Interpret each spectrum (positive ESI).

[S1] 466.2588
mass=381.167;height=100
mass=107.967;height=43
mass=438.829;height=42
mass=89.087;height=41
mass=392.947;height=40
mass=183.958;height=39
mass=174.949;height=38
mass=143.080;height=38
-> No annotation. RT 19.7 min. CE 23.

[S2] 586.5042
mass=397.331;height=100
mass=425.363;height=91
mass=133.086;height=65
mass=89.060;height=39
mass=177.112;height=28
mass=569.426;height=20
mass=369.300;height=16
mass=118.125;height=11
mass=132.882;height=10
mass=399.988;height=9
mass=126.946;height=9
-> Ion formula probably C34H68NO6+. RT 19.7 min. CE 23.
Fragment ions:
369.300 C22H41O4+
397.331 C24H45O4+
425.363 C26H49O4+

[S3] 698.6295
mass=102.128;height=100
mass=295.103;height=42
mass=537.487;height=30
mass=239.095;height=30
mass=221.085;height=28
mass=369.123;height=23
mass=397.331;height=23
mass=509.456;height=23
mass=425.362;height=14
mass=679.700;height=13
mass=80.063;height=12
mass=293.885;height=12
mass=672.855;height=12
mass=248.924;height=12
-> Ion formula C42H84NO6+; adduct and structure open. Class: Glycerolipids. Estimated probability 0.99. RT 19.7 min. CE 23.
Fragment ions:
397.331 C24H45O4+
425.362 C26H49O4+
509.456 C32H61O4+
537.487 C34H65O4+

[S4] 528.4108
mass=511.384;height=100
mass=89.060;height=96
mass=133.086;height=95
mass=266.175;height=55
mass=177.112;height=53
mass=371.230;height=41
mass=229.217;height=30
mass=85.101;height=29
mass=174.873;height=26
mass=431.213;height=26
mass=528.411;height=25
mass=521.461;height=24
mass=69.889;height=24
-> Ion formula C26H58NO9+; adduct and structure open. Class: Organooxygen compounds. Estimated probability 0.98. RT 19.7 min. CE 23.
Fragment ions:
85.101 C6H13+
89.060 C4H9O2+
133.086 C6H13O3+
177.112 C8H17O4+
229.217 C14H29O2+
266.175 C15H24NO3+
511.384 C26H55O9+ (loss of NH3)
528.411 precursor

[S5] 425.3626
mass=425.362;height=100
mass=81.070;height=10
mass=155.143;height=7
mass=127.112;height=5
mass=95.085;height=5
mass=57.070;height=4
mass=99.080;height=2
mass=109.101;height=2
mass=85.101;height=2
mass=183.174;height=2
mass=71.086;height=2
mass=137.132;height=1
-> Ion formula C26H49O4+; adduct and structure open. May be an in-source fragment. Estimated probability 1.00. RT 19.7 min. CE 23.
Fragment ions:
57.070 C4H9+
71.086 C5H11+
81.070 C6H9+
85.101 C6H13+
95.085 C7H11+
99.080 C6H11O+
109.101 C8H13+
127.112 C8H15O+
137.132 C10H17+
155.143 C10H19O+
183.174 C12H23O+
425.362 precursor

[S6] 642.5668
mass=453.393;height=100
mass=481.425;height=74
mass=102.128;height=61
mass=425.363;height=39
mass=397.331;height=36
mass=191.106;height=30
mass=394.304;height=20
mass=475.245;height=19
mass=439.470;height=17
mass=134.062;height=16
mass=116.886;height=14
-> Ion formula C38H76NO6+; adduct and structure open. Class: Glycerolipids. Estimated probability 1.00. RT 19.7 min. CE 23.
Fragment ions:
191.106 C12H15O2+
397.331 C24H45O4+
425.363 C26H49O4+
453.393 C28H53O4+
481.425 C30H57O4+

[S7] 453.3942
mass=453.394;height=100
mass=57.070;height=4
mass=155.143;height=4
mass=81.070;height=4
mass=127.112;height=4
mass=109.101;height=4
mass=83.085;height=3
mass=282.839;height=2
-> Ion formula C28H53O4+; adduct and structure open. Estimated probability 0.99. RT 19.7 min. CE 23.
Fragment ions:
57.070 C4H9+
81.070 C6H9+
83.085 C6H11+
109.101 C8H13+
127.112 C8H15O+
155.143 C10H19O+
453.394 precursor

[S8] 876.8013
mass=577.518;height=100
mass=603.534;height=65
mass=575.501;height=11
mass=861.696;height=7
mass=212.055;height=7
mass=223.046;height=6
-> [M+NH4]+ of TG 52:2, C55H102O6 (rule-based lipid annotation). Sum composition; the individual chains are not resolved. RT 19.7 min. CE 23.
Fragment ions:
212.055 C9H10NO5+
577.518 C37H69O4+
603.534 C39H71O4+

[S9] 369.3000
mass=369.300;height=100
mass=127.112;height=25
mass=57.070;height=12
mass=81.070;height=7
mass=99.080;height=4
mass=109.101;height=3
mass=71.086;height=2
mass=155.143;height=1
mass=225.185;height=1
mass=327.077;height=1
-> Ion formula C22H41O4+; adduct and structure open. Class: Fatty Acyls. May be an in-source fragment. Estimated probability 1.00. RT 19.8 min. CE 23.
Fragment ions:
57.070 C4H9+
71.086 C5H11+
81.070 C6H9+
99.080 C6H11O+
109.101 C8H13+
127.112 C8H15O+
155.143 C10H19O+
225.185 C14H25O2+
369.300 precursor

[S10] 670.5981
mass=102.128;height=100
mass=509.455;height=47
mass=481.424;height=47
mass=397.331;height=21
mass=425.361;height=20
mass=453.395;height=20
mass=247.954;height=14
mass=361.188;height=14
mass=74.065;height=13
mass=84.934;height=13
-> Ion formula C40H80NO6+; adduct and structure open. Estimated probability 0.99. RT 19.8 min. CE 23.
Fragment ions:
397.331 C24H45O4+
453.395 C28H53O4+
481.424 C30H57O4+
509.455 C32H61O4+

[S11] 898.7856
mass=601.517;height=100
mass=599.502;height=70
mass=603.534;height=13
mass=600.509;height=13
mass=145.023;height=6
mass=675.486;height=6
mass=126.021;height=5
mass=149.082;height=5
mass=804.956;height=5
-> [M+NH4]+ of TG 54:5, C57H100O6 (rule-based lipid annotation). Sum composition; the individual chains are not resolved. RT 19.8 min. CE 23.
Fragment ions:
599.502 C39H67O4+
603.534 C39H71O4+

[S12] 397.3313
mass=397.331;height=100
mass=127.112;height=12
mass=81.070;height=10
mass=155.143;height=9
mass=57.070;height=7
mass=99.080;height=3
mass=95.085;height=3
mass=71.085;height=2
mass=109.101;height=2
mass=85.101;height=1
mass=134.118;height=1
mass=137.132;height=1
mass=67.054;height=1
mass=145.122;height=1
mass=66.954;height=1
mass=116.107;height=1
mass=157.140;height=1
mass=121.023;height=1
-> Ion formula C24H45O4+; adduct and structure open. May be an in-source fragment. Estimated probability 0.99. RT 19.8 min. CE 23.
Fragment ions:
57.070 C4H9+
67.054 C5H7+
71.085 C5H11+
81.070 C6H9+
85.101 C6H13+
95.085 C7H11+
99.080 C6H11O+
109.101 C8H13+
127.112 C8H15O+
137.132 C10H17+
145.122 C8H17O2+
155.143 C10H19O+
397.331 precursor

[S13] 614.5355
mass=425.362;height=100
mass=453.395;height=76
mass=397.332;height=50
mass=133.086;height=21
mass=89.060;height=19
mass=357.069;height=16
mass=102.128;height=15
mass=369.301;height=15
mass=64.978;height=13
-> Likely formula C36H68O6 ([M+NH4]+, ion C36H72NO6+). Estimated probability 0.98. RT 19.8 min. CE 23.
Fragment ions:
397.332 C24H45O4+
425.362 C26H49O4+
453.395 C28H53O4+

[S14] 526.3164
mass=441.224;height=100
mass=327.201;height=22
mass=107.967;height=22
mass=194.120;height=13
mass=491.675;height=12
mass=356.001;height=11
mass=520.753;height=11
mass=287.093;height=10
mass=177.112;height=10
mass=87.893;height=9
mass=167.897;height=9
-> No annotation. RT 19.8 min. CE 23.

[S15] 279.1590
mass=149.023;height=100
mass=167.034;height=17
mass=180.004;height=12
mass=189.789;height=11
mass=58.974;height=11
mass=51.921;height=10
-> Likely formula C16H22O4 ([M+H]+, ion C16H23O4+). Class: Benzene and substituted derivatives. Estimated probability 0.96. RT 19.8 min. CE 23.
Fragment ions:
149.023 C8H5O3+
167.034 C8H7O4+
Ranked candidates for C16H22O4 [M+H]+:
Octyl hydrogen phthalate, CCCCCCCCOC(=O)c1ccccc1C(=O)O 0.19
Diisobutyl phthalate, CC(C)COC(=O)c1ccccc1C(=O)OCC(C)C 0.05
Dibutyl phthalate, CCCCOC(=O)c1ccccc1C(=O)OCCCC 0.05
none of these 0.71

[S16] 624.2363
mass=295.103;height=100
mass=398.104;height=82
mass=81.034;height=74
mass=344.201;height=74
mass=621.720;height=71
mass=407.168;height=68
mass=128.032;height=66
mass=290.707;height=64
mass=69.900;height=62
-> No confident match or formula. RT 19.8 min. CE 23.

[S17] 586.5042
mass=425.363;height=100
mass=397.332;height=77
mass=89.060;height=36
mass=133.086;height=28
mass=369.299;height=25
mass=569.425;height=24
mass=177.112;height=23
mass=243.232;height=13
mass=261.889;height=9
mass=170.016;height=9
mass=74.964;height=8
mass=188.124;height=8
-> Ion formula probably C34H68NO6+. RT 19.8 min. CE 23.
Fragment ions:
243.232 C15H31O2+
369.299 C22H41O4+
397.332 C24H45O4+
425.363 C26H49O4+

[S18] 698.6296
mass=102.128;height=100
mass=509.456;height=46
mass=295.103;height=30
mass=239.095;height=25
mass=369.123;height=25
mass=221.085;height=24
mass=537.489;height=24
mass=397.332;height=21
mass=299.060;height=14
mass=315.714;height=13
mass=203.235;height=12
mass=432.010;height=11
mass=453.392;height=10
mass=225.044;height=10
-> Ion formula C42H84NO6+; adduct and structure open. Class: Glycerolipids. Estimated probability 0.99. RT 19.8 min. CE 23.
Fragment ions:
397.332 C24H45O4+
453.392 C28H53O4+
509.456 C32H61O4+
537.489 C34H65O4+

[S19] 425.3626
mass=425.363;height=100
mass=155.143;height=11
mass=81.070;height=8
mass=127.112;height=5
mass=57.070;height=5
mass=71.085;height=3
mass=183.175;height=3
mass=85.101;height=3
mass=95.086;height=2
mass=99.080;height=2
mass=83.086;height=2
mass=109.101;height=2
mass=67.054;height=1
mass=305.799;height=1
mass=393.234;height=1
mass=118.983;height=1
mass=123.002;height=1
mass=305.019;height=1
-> Ion formula C26H49O4+; adduct and structure open. May be an in-source fragment. Estimated probability 1.00. RT 19.9 min. CE 23.
Fragment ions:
57.070 C4H9+
67.054 C5H7+
71.085 C5H11+
81.070 C6H9+
83.086 C6H11+
85.101 C6H13+
95.086 C7H11+
99.080 C6H11O+
109.101 C8H13+
127.112 C8H15O+
155.143 C10H19O+
183.175 C12H23O+
425.363 precursor

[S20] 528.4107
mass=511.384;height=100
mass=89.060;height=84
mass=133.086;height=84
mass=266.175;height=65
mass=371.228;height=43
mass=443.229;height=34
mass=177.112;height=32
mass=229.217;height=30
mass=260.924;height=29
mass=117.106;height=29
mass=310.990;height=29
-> Ion formula C26H58NO9+; adduct and structure open. Class: Organooxygen compounds. Estimated probability 0.98. RT 19.9 min. CE 23.
Fragment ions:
89.060 C4H9O2+
133.086 C6H13O3+
177.112 C8H17O4+
229.217 C14H29O2+
266.175 C15H24NO3+
371.228 C16H35O9+
511.384 C26H55O9+ (loss of NH3)

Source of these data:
Species: Homo sapiens
Mass spectrometer: Thermo Orbitrap Exploris 240
Treatment: mock infection
Time: 48 hours post infection
Material: cultured fibroblast cells
Strain: HFF-hTERT fibroblasts
This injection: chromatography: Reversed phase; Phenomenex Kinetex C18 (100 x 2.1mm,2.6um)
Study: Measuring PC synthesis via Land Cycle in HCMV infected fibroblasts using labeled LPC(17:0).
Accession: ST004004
